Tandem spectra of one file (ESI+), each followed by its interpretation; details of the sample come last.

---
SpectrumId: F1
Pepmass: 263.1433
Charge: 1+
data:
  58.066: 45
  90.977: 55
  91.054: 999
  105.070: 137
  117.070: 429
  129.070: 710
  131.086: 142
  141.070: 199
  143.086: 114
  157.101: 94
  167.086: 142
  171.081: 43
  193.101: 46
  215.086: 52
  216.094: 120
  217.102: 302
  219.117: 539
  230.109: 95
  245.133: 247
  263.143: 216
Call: Composition C19H19O+; not identified further. Retention 297 s.
Annotated peaks: 91.054 = C7H7+ (loss of C12H12O); 105.070 = C8H9+ (loss of C11H10O); 117.070 = C9H9+ (loss of C10H10O); 129.070 = C10H9+ (loss of C9H10O); 131.086 = C10H11+ (loss of C9H8O); 141.070 = C11H9+ (loss of C8H10O); 143.086 = C11H11+ (loss of C8H8O); 157.101 = C12H13+ (loss of C7H6O); 167.086 = C13H11+ (loss of C6H8O); 171.081 = C12H11O+ (loss of C7H8); 193.101 = C15H13+ (loss of C4H6O); 215.086 = C17H11+ (loss of C2H8O); 216.094 = C17H12+•; 217.102 = C17H13+ (loss of C2H6O); 219.117 = C17H15+ (loss of C2H4O); 245.133 = C19H17+ (loss of H2O); 263.143 = C19H19O+ (precursor)

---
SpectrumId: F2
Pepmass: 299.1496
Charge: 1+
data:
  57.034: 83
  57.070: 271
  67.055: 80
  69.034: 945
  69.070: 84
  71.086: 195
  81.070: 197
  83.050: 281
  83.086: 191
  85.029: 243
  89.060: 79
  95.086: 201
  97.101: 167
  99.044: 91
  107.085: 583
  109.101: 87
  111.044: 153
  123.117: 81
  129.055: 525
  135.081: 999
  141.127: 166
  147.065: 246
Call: C15H23O6+; most likely C15H22O6 as [M+H]+. No structure assigned. Retention 292 s.
Structure candidates for C15H22O6 [M+H]+, most likely first: Cc1ccc(C2OCC(O)C(C(O)C(O)CO)O2)cc1C: 0.14; Cc1ccc(C2OC(CO)C(O)C(C(O)CO)O2)cc1C: 0.11; Cc1ccc(C2OCC(O)C(C(O)C(O)CO)O2)c(C)c1: 0.05; none of these: 0.70
Annotated peaks: 57.034 = C3H5O+; 57.070 = C4H9+; 67.055 = C5H7+; 69.034 = C4H5O+; 69.070 = C5H9+; 71.086 = C5H11+; 81.070 = C6H9+; 83.050 = C5H7O+; 83.086 = C6H11+; 85.029 = C4H5O2+; 89.060 = C4H9O2+; 95.086 = C7H11+; 97.101 = C7H13+; 99.044 = C5H7O2+; 107.085 = C8H11+ (loss of C7H12O6); 109.101 = C8H13+ (loss of C7H10O6); 111.044 = C6H7O2+ (loss of C9H16O4); 123.117 = C9H15+ (loss of C6H8O6); 129.055 = C6H9O3+ (loss of C9H14O3); 135.081 = C9H11O+ (loss of C6H12O5); 141.127 = C9H17O+ (loss of C6H6O5); 147.065 = C6H11O4+ (loss of C9H12O2)

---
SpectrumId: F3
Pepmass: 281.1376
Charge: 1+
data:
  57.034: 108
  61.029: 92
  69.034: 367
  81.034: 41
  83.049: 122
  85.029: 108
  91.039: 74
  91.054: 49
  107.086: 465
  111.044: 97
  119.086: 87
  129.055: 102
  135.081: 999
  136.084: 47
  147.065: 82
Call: Composition C15H21O5+; not identified further. Retention 291 s.
Structure candidates for C15H22O6 [M+H-H2O]+, most likely first: Cc1ccc(C2OC(CO)C(O)C(C(O)CO)O2)cc1C: 0.27; Cc1ccc(C2OCC(O)C(C(O)C(O)CO)O2)cc1C: 0.09; Cc1ccc(C2OCC(O)C(C(O)C(O)CO)O2)c(C)c1: 0.07; none of these: 0.57
Annotated peaks: 57.034 = C3H5O+; 61.029 = C2H5O2+; 69.034 = C4H5O+; 81.034 = C5H5O+; 83.049 = C5H7O+ (loss of C10H14O4); 85.029 = C4H5O2+ (loss of C11H16O3); 91.039 = C3H7O3+ (loss of C12H14O2); 91.054 = C7H7+ (loss of C8H14O5); 107.086 = C8H11+ (loss of C7H10O5); 111.044 = C6H7O2+ (loss of C9H14O3); 119.086 = C9H11+ (loss of C6H10O5); 129.055 = C6H9O3+ (loss of C9H12O2); 135.081 = C9H11O+ (loss of C6H10O4); 147.065 = C6H11O4+ (loss of C9H10O)

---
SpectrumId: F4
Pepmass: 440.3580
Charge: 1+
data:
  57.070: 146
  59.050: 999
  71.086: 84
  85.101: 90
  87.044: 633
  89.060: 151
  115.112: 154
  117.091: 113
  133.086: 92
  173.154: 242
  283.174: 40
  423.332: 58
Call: C22H50NO7+; most likely C22H46O7 as [M+NH4]+. No structure assigned. Class: Organooxygen compounds. Retention 302 s.
Structure candidates for C22H46O7 [M+NH4]+, most likely first: CCCCCCCCCCOCCOCCOCCOCCOCCOCCO: 0.38; CCCCCCCCC(C)OCCOCCOCCOCCOCCOCCO (in silico): 0.05; none of these: 0.57
Annotated peaks: 57.070 = C4H9+; 59.050 = C3H7O+; 71.086 = C5H11+; 85.101 = C6H13+; 87.044 = C4H7O2+; 89.060 = C4H9O2+; 115.112 = C7H15O+; 117.091 = C6H13O2+; 133.086 = C6H13O3+; 173.154 = C10H21O2+; 283.174 = C12H27O7+ (loss of C10H23N); 423.332 = C22H47O7+ (loss of NH3)

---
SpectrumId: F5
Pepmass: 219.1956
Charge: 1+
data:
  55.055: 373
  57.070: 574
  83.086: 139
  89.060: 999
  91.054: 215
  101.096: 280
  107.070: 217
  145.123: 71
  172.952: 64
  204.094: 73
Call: Composition C12H27O3+; not identified further. Class: Organooxygen compounds. Retention 298 s.
Annotated peaks: 55.055 = C4H7+ (loss of C8H20O3); 57.070 = C4H9+ (loss of C8H18O3); 83.086 = C6H11+ (loss of C6H16O3); 101.096 = C6H13O+ (loss of C6H14O2); 107.070 = C4H11O3+ (loss of C8H16); 145.123 = C8H17O2+ (loss of C4H10O)

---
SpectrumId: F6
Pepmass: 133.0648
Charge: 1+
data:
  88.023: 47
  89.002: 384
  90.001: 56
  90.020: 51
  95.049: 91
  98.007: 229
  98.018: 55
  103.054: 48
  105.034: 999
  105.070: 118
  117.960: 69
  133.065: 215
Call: Composition C9H9O+; not identified further. Retention 298 s.
Annotated peaks: 95.049 = C6H7O+ (loss of C3H2); 103.054 = C8H7+ (loss of CH2O); 105.034 = C7H5O+ (loss of C2H4); 105.070 = C8H9+ (loss of CO); 133.065 = C9H9O+ (precursor)

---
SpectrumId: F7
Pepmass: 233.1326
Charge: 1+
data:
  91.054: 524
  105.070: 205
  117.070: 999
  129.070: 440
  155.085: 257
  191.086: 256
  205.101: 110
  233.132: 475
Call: Composition C18H17+; not identified further. Retention 292 s.
Annotated peaks: 91.054 = C7H7+ (loss of C11H10); 105.070 = C8H9+ (loss of C10H8); 117.070 = C9H9+ (loss of C9H8); 129.070 = C10H9+ (loss of C8H8); 155.085 = C12H11+ (loss of C6H6); 191.086 = C15H11+ (loss of C3H6); 205.101 = C16H13+ (loss of C2H4); 233.132 = C18H17+ (precursor)

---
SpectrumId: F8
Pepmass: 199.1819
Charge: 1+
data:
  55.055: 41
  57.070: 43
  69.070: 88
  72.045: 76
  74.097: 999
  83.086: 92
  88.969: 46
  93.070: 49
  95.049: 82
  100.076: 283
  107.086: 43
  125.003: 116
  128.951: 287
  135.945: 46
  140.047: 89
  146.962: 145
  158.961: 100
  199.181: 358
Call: C11H23N2O+; most likely C11H22N2O as [M+H]+. No structure assigned. Class: Organic carbonic acids and derivatives. Retention 299 s.
Structure candidates for C11H22N2O [M+H]+, most likely first: 3-cyclohexyl-1,1-diethylurea, CCN(CC)C(=O)NC1CCCCC1: 0.17; none of these: 0.83
Annotated peaks: 55.055 = C4H7+ (loss of C7H16N2O); 57.070 = C4H9+ (loss of C7H14N2O); 69.070 = C5H9+ (loss of C6H14N2O); 72.045 = C3H6NO+ (loss of C8H17N); 74.097 = C4H12N+ (loss of C7H11NO); 83.086 = C6H11+ (loss of C5H12N2O); 93.070 = C7H9+ (loss of C4H14N2O); 95.049 = C6H7O+ (loss of C5H16N2); 100.076 = C5H10NO+ (loss of C6H13N); 107.086 = C8H11+ (loss of C3H12N2O); 199.181 = C11H23N2O+ (precursor)

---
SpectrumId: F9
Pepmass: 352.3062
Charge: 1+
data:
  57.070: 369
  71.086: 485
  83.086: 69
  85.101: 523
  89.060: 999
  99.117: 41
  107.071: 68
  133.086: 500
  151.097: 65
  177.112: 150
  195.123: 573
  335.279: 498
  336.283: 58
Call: C18H42NO5+; most likely C18H38O5 as [M+NH4]+. No structure assigned. Class: Organooxygen compounds. Retention 306 s.
Structure candidates for C18H38O5 [M+NH4]+, most likely first: 2-[2-[2-(2-decoxyethoxy)ethoxy]ethoxy]ethanol, CCCCCCCCCCOCCOCCOCCOCCO: 0.37; 2-[2-[2-[2-(8-methylnonoxy)ethoxy]ethoxy]ethoxy]ethanol, CC(C)CCCCCCCOCCOCCOCCOCCO: 0.05; none of these: 0.58
Annotated peaks: 57.070 = C4H9+; 71.086 = C5H11+; 83.086 = C6H11+; 85.101 = C6H13+; 99.117 = C7H15+; 107.071 = C4H11O3+; 151.097 = C6H15O4+; 195.123 = C8H19O5+ (loss of C10H23N); 335.279 = C18H39O5+ (loss of NH3)

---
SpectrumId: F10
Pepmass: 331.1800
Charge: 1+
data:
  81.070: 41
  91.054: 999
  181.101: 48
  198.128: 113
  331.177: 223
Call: C22H23N2O+; most likely C22H22N2O as [M+H]+. No structure assigned. Retention 306 s.
Annotated peaks: 81.070 = C6H9+; 91.054 = C7H7+; 181.101 = C14H13+ (loss of C8H10N2O); 198.128 = C14H16N+ (loss of C8H7NO); 331.177 = C22H23N2O+ (precursor)

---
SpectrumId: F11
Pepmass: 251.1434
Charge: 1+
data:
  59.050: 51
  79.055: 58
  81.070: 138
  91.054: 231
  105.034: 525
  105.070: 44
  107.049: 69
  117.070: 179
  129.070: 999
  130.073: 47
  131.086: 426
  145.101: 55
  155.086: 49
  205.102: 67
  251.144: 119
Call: Composition C18H19O+; not identified further. Retention 293 s.
Annotated peaks: 59.050 = C3H7O+ (loss of C15H12); 79.055 = C6H7+ (loss of C12H12O); 81.070 = C6H9+ (loss of C12H10O); 91.054 = C7H7+ (loss of C11H12O); 105.034 = C7H5O+ (loss of C11H14); 105.070 = C8H9+ (loss of C10H10O); 107.049 = C7H7O+ (loss of C11H12); 117.070 = C9H9+ (loss of C9H10O); 129.070 = C10H9+ (loss of C8H10O); 131.086 = C10H11+ (loss of C8H8O); 145.101 = C11H13+ (loss of C7H6O); 155.086 = C12H11+ (loss of C6H8O); 205.102 = C16H13+ (loss of C2H6O); 251.144 = C18H19O+ (precursor)

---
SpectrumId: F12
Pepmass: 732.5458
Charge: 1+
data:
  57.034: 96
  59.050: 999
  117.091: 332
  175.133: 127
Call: C36H74O13, seen as [M+NH4]+; assigned to PPG (12), CC(O)COC(C)COC(C)COC(C)COC(C)COC(C)COC(C)COC(C)COC(C)COC(C)COC(C)COC(C)CO. Class: Organooxygen compounds. Retention 296 s.
Structure candidates for C36H74O13 [M+NH4]+, most likely first: PPG (12), CC(O)COC(C)COC(C)COC(C)COC(C)COC(C)COC(C)COC(C)COC(C)COC(C)COC(C)COC(C)CO: 0.95; none of these: 0.05
Annotated peaks: 57.034 = C3H5O+; 59.050 = C3H7O+; 117.091 = C6H13O2+; 175.133 = C9H19O3+

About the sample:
Organism or sample type: Homo sapiens
Instrument: Q Exactive
Sample metadata: method: C18 positive ESI, Q Exactive; run type: standard; material: standard mix of compounds
Study: Amerindians UrbanizationGradient
